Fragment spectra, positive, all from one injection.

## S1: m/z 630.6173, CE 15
252.270|6(C17H34N+) 262.253|12(C18H32N+) 264.269|100(C18H34N+) 265.274|18 282.277|9(C18H36NO+) 282.284|4
349.236|4 612.609|5(C42H78NO+ loss of H2O) 630.615|12(precursor)
Result: Fragments are those of a ceramide. Mass fits Cer 18:1;O2/24:1, C42H81NO3, as [M+H-H2O]+. Double-bond positions are not determined. Eluted at 13.5 min.

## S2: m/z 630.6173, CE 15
262.253|28(C18H32N+) 264.269|100(C18H34N+) 265.272|31 280.261|5(C18H34NO+) 282.279|15(C18H36NO+) 293.210|7
612.606|11(C42H78NO+ loss of H2O) 630.617|17(precursor)
Result: ceramide; Cer 18:1;O2/24:1; C42H81NO3; [M+H-H2O]+. Double-bond positions are not determined. Eluted at 13.5 min.

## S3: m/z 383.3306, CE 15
93.071|6(C7H9+) 95.086|6(C7H11+) 129.070|6(C10H9+) 157.101|3(C12H13+) 173.132|3(C13H17+) 247.242|3(C18H31+ loss of C9H12O)
265.198|3 365.321|3(C27H41+ loss of H2O) 367.336|3 383.331|100(precursor)
Result: Ion formula probably C27H43O+. Estimated probability 0.85. Eluted at 13.6 min.

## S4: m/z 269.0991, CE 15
179.087|14 184.034|60 185.041|17(C12H9S+ loss of C5H8O) 197.041|36(C13H9S+ loss of C4H8O) 213.037|76(C13H9OS+ loss of C4H8) 225.036|36(C14H9OS+ loss of C3H8)
226.042|16 241.068|100(C15H13OS+ loss of C2H4) 242.069|21 269.100|89(precursor)
Result: Tentative: 2,4-Diethyl-thioxanthen-9-one (C17H16OS, [M+H]+), CCc1cc(CC)c2sc3ccccc3c(=O)c2c1, or a close isomer. Eluted at 13.6 min.

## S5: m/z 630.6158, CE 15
252.268|7(C17H34N+) 262.252|11(C18H32N+) 264.268|100(C18H34N+) 265.275|14 282.280|5(C18H36NO+) 630.617|16(precursor)
Result: Lipid: Cer 18:1;O2/24:1 (C42H81NO3, [M+H-H2O]+). Double-bond positions are not determined. Eluted at 13.6 min.

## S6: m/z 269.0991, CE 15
184.035|37 197.043|18(C13H9S+ loss of C4H8O) 212.029|15 213.038|61(C13H9OS+ loss of C4H8) 225.038|29(C14H9OS+ loss of C3H8) 226.040|23
241.069|54(C15H13OS+ loss of C2H4) 242.072|21 253.068|16(C16H13OS+ loss of CH4) 269.099|100(precursor)
Result: Tentative: 2,4-Diethyl-thioxanthen-9-one (C17H16OS, [M+H]+), CCc1cc(CC)c2sc3ccccc3c(=O)c2c1, or a close isomer. Eluted at 13.6 min.

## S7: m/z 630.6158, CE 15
132.088|7 250.257|7 252.270|7(C17H34N+) 262.251|16(C18H32N+) 264.269|100(C18H34N+) 265.272|33
282.279|11(C18H36NO+) 293.212|13 294.210|6 630.616|38(precursor)
Result: [M+H-H2O]+ of Cer 18:1;O2/24:1, C42H81NO3 (rule-based lipid annotation). Double-bond positions are not determined. Eluted at 13.6 min.

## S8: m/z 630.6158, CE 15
173.966|4 252.271|12 262.251|10(C18H32N+) 264.268|100(C18H34N+) 265.272|28 280.264|6(C18H34NO+)
282.281|12(C18H36NO+) 293.214|5 375.253|5 630.618|20(precursor)
Result: Lipid: Cer 18:1;O2/24:1 (C42H81NO3, [M+H-H2O]+). Double-bond positions are not determined. Eluted at 13.6 min.

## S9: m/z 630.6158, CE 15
252.272|4 262.254|13(C18H32N+) 263.260|4 264.270|100(C18H34N+) 265.269|9 265.274|8
282.278|8(C18H36NO+) 293.214|5 612.609|5(C42H78NO+ loss of H2O) 630.617|13(precursor)
Result: Lipid: Cer 18:1;O2/24:1 (C42H81NO3, [M+H-H2O]+). Eluted at 13.6 min.

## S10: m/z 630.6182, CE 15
252.270|11(C17H34N+) 262.253|24(C18H32N+) 264.269|100(C18H34N+) 265.273|22 282.272|7 282.282|11
283.279|8 293.207|8 293.214|7 630.620|22(precursor)
Result: ceramide; Cer 18:1;O2/24:1; C42H81NO3; [M+H-H2O]+. Eluted at 13.6 min.

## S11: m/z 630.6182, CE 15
95.087|4 252.273|5 262.253|17(C18H32N+) 264.270|100(C18H34N+) 265.273|21 282.278|12(C18H36NO+)
293.207|6 319.222|5 630.610|6(precursor) 630.622|13(precursor)
Result: Fragments are those of a ceramide. Mass fits Cer 18:1;O2/24:1, C42H81NO3, as [M+H-H2O]+. Double-bond positions are not determined. Eluted at 13.7 min.

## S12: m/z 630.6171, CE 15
252.268|9(C17H34N+) 262.253|6(C18H32N+) 263.257|5 264.268|100(C18H34N+) 265.270|32 282.277|12(C18H36NO+)
630.617|29(precursor)
Result: Level 3: Cer 18:1;O2/24:1 | C42H81NO3 | [M+H-H2O]+. Double-bond positions are not determined. Eluted at 13.7 min.

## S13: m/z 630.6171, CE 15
95.087|4(C7H11+) 252.269|8(C17H34N+) 262.252|8(C18H32N+) 262.257|6 264.268|100(C18H34N+) 265.270|18
282.279|11(C18H36NO+) 630.618|13(precursor)
Result: Lipid: Cer 18:1;O2/24:1 (C42H81NO3, [M+H-H2O]+). Eluted at 13.7 min.

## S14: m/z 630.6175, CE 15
252.266|5(C17H34N+) 262.255|20(C18H32N+) 264.269|100(C18H34N+) 265.271|20 265.279|6 282.278|17(C18H36NO+)
293.210|9 612.616|6 630.610|9(precursor) 630.623|5(precursor)
Result: Level 3: Cer 18:1;O2/24:1 | C42H81NO3 | [M+H-H2O]+. Double-bond positions are not determined. Eluted at 13.8 min.

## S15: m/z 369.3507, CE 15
95.086|61(C7H11+) 105.069|72(C8H9+) 109.102|56(C8H13+) 121.103|76(C9H13+) 147.116|96(C11H15+) 159.117|59(C12H15+)
161.134|83(C12H17+) 189.163|44(C14H21+ loss of C13H24) 259.245|42 369.353|100(precursor)
Result: Ion formula C27H45+; adduct and structure open. Estimated probability 0.91. Eluted at 13.8 min.

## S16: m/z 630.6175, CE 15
252.267|8(C17H34N+) 262.253|10(C18H32N+) 264.269|100(C18H34N+) 265.271|18 266.274|6 282.280|10(C18H36NO+)
612.609|4(C42H78NO+ loss of H2O) 613.608|5 630.611|7(precursor) 630.621|20(precursor)
Result: Lipid: Cer 18:1;O2/24:1 (C42H81NO3, [M+H-H2O]+). Double-bond positions are not determined. Eluted at 13.8 min.

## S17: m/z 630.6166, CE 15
135.116|5(C10H15+) 252.271|17 253.274|6 262.251|9(C18H32N+) 264.268|100(C18H34N+) 265.271|20
282.280|17(C18H36NO+) 293.212|5 294.213|6 630.618|32(precursor)
Result: Cer 18:1;O2/24:1, C42H81NO3, [M+H-H2O]+; ceramide by its class-specific fragments. Eluted at 13.8 min.

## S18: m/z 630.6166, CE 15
252.272|10 262.254|28(C18H32N+) 264.269|100(C18H34N+) 265.271|28 282.278|16(C18H36NO+) 283.286|8
293.212|9 612.610|9(C42H78NO+ loss of H2O) 630.607|10 630.620|44(precursor)
Result: Lipid: Cer 18:1;O2/24:1 (C42H81NO3, [M+H-H2O]+). Double-bond positions are not determined. Eluted at 13.8 min.

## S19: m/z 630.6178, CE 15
252.268|7(C17H34N+) 262.251|8(C18H32N+) 262.257|5 264.268|100(C18H34N+) 265.272|19 282.277|4(C18H36NO+)
630.617|19(precursor)
Result: Level 3: Cer 18:1;O2/24:1 | C42H81NO3 | [M+H-H2O]+. Double-bond positions are not determined. Eluted at 13.8 min.

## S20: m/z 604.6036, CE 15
105.070|5(C8H9+) 107.086|5(C8H11+) 252.268|10(C17H34N+) 264.268|100(C18H34N+) 265.271|23 282.279|15(C18H36NO+)
293.212|53 294.215|9 495.267|7 575.105|13
Result: Fragments are those of a ceramide. Mass fits Cer 18:1;O2/22:0, C40H79NO3, as [M+H-H2O]+. Eluted at 13.8 min.

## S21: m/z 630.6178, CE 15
93.070|5(C7H9+) 252.268|6(C17H34N+) 262.254|7(C18H32N+) 264.269|100(C18H34N+) 265.271|16 282.281|14(C18H36NO+)
612.603|5(C42H78NO+ loss of H2O) 630.617|20(precursor)
Result: ceramide; Cer 18:1;O2/24:1; C42H81NO3; [M+H-H2O]+. Eluted at 13.8 min.

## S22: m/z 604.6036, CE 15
253.273|7 264.269|100(C18H34N+) 265.271|20 275.203|7 282.274|6 293.211|49
294.213|18 340.360|5(C22H46NO+) 383.137|6 604.601|26(precursor)
Result: Lipid: Cer 18:1;O2/22:0 (C40H79NO3, [M+H-H2O]+). Double-bond positions are not determined. Eluted at 13.8 min.

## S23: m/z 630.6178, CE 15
252.267|7(C17H34N+) 262.252|8(C18H32N+) 264.268|100(C18H34N+) 265.272|30 282.279|7(C18H36NO+) 293.208|6
294.218|4 630.617|28(precursor)
Result: Fragments are those of a ceramide. Mass fits Cer 18:1;O2/24:1, C42H81NO3, as [M+H-H2O]+. Eluted at 13.9 min.

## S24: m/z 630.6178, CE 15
252.270|13(C17H34N+) 262.251|10(C18H32N+) 264.269|100(C18H34N+) 265.272|24 280.265|4(C18H34NO+) 282.279|20(C18H36NO+)
293.207|6 612.605|5(C42H78NO+ loss of H2O) 630.620|28(precursor)
Result: Cer 18:1;O2/24:1, C42H81NO3, [M+H-H2O]+; ceramide by its class-specific fragments. Double-bond positions are not determined. Eluted at 13.9 min.

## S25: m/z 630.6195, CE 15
252.267|10(C17H34N+) 262.248|7 262.255|9 264.269|100(C18H34N+) 265.275|17 266.275|6
282.274|7 282.281|18(C18H36NO+) 630.611|8(precursor) 630.628|10
Result: [M+H-H2O]+ of Cer 18:1;O2/24:1, C42H81NO3 (rule-based lipid annotation). Eluted at 13.9 min.

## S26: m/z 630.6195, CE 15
262.253|16(C18H32N+) 264.269|100(C18H34N+) 265.271|19 282.278|13(C18H36NO+) 293.209|6 630.617|16(precursor)
Result: Cer 18:1;O2/24:1, C42H81NO3, [M+H-H2O]+; ceramide by its class-specific fragments. Double-bond positions are not determined. Eluted at 13.9 min.

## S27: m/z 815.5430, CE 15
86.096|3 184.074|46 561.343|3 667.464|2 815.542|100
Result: No confident match or formula. Eluted at 13.9 min.

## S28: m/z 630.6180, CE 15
252.268|6(C17H34N+) 262.252|9(C18H32N+) 263.255|5 264.269|100(C18H34N+) 265.269|19 265.274|15
282.279|16(C18H36NO+) 293.210|13 630.616|24(precursor)
Result: Fragments are those of a ceramide. Mass fits Cer 18:1;O2/24:1, C42H81NO3, as [M+H-H2O]+. Double-bond positions are not determined. Eluted at 14.0 min.

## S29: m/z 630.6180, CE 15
252.265|10(C17H34N+) 262.254|14(C18H32N+) 264.268|100(C18H34N+) 265.269|10 282.281|14(C18H36NO+) 293.210|10
537.497|4 630.621|20(precursor)
Result: Lipid: Cer 18:1;O2/24:1 (C42H81NO3, [M+H-H2O]+). Double-bond positions are not determined. Eluted at 14.0 min.

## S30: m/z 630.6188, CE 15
252.268|7(C17H34N+) 262.253|9(C18H32N+) 264.268|100(C18H34N+) 265.271|17 282.277|12(C18H36NO+) 293.212|10
377.236|4 612.606|8(C42H78NO+ loss of H2O) 613.614|5 630.612|12(precursor)
Result: Cer 18:1;O2/24:1, C42H81NO3, [M+H-H2O]+; ceramide by its class-specific fragments. Double-bond positions are not determined. Eluted at 14.0 min.

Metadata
Acquired on: Waters SYNAPT G2-S
